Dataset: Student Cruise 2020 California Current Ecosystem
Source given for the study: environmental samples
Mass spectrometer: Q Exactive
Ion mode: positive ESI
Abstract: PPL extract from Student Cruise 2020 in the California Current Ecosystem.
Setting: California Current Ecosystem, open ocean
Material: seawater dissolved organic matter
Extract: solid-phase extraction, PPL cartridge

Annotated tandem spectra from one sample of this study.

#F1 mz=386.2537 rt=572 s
333.241 [31.1%]; 319.190 [35.3%] [C19H27O4+]; 309.206 [26.0%]; 305.247 [38.4%]; 291.195 [42.5%] [C18H27O3+]; 273.185 [41.6%] [C18H25O2+]; 139.075 [48.6%] [C8H11O2+]; 137.096 [38.6%]; 135.117 [26.6%]; 133.101 [26.0%]; 123.117 [31.0%]; 123.081 [77.9%]; 121.101 [43.4%]; 113.060 [44.7%] [C6H9O2+]; 111.081 [27.6%] [C7H11O+]; 109.102 [59.5%] [C8H13+]; 109.065 [27.7%] [C7H9O+]; 107.086 [40.9%] [C8H11+]; 101.060 [48.6%] [C5H9O2+]; 99.045 [65.0%] [C5H7O2+]; 97.065 [100.0%] [C6H9O+]; 95.086 [58.2%] [C7H11+]
Annotation?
Likely formula C20H32O6 ([M+NH4]+, ion C20H36NO6+).

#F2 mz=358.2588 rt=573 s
327.216 [40.2%]; 309.205 [33.6%]; 291.195 [81.3%]; 273.185 [43.1%]; 263.200 [98.9%] [C17H27O2+]; 245.190 [45.5%] [C17H25O+]; 139.075 [38.5%] [C8H11O2+]; 135.117 [78.5%]; 133.101 [38.5%]; 123.117 [45.9%]; 123.081 [60.3%]; 121.101 [73.7%]; 119.086 [33.6%] [C9H11+]; 113.060 [79.8%] [C6H9O2+]; 111.081 [44.1%] [C7H11O+]; 109.101 [100.0%] [C8H13+]; 109.065 [34.0%] [C7H9O+]; 107.086 [58.3%] [C8H11+]; 99.044 [36.2%] [C5H7O2+]; 97.065 [55.6%] [C6H9O+]; 95.086 [83.8%] [C7H11+]; 81.070 [33.3%] [C6H9+]
What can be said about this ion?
Likely formula C19H32O5 ([M+NH4]+, ion C19H36NO5+).

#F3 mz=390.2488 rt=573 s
295.226 [9.8%]; 157.086 [10.6%] [C8H13O3+]; 151.148 [10.4%] [C11H19+]; 127.076 [12.8%] [C7H11O2+]; 125.096 [12.4%]; 123.117 [13.6%]; 123.081 [19.0%]; 121.101 [14.9%]; 115.076 [11.5%] [C6H11O2+]; 113.060 [100.0%] [C6H9O2+]; 111.081 [22.1%] [C7H11O+]; 109.102 [30.9%] [C8H13+]; 109.065 [12.8%] [C7H9O+]; 107.086 [16.2%] [C8H11+]; 101.060 [19.7%] [C5H9O2+]; 99.081 [14.1%] [C6H11O+]; 99.045 [38.8%] [C5H7O2+]; 97.065 [35.6%] [C6H9O+]; 95.086 [23.6%] [C7H11+]; 85.065 [20.5%] [C5H9O+]; 83.086 [10.2%] [C6H11+]; 81.070 [17.6%] [C6H9+]
Annotation?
Likely formula C19H32O7 ([M+NH4]+, ion C19H36NO7+).

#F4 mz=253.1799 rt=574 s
253.180 [42.3%] [C15H25O3+ (precursor)]; 235.169 [28.1%] [C15H23O2+]; 221.118 [59.8%]; 203.107 [38.8%]; 193.123 [46.2%] [C12H17O2+]; 179.107 [100.0%] [C11H15O2+]; 177.128 [32.2%] [C12H17O+]; 175.149 [46.4%] [C13H19+]; 175.112 [35.3%] [C12H15O+]; 159.117 [29.7%] [C12H15+]; 137.096 [48.1%]; 137.060 [41.2%] [C8H9O2+]; 135.117 [39.7%]; 133.101 [46.8%]; 123.081 [41.9%]; 121.101 [46.8%]; 119.086 [47.5%] [C9H11+]; 109.102 [77.6%] [C8H13+]; 107.086 [50.0%] [C8H11+]; 95.086 [62.7%] [C7H11+]; 93.070 [31.5%] [C7H9+]; 81.071 [34.0%] [C6H9+]
What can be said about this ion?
Ion formula C15H25O3+; adduct and structure open.

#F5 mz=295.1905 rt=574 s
295.190 [25.1%] [C17H27O4+ (precursor)]; 277.180 [31.2%]; 263.164 [28.3%]; 259.169 [26.8%]; 149.133 [26.0%] [C11H17+]; 149.023 [100.0%] [C8H5O3+]; 147.117 [25.5%] [C11H15+]; 139.075 [25.9%] [C8H11O2+]; 137.096 [42.0%]; 135.117 [31.3%]; 133.101 [30.0%]; 123.117 [38.0%]; 123.081 [69.7%]; 121.101 [56.3%]; 119.086 [32.5%] [C9H11+]; 109.102 [80.3%] [C8H13+]; 109.065 [35.1%] [C7H9O+]; 107.086 [55.2%] [C8H11+]; 97.065 [44.5%] [C6H9O+]; 95.086 [76.2%] [C7H11+]; 93.070 [25.6%] [C7H9+]; 81.071 [42.3%] [C6H9+]
What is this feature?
Ion formula C17H27O4+; adduct and structure open.
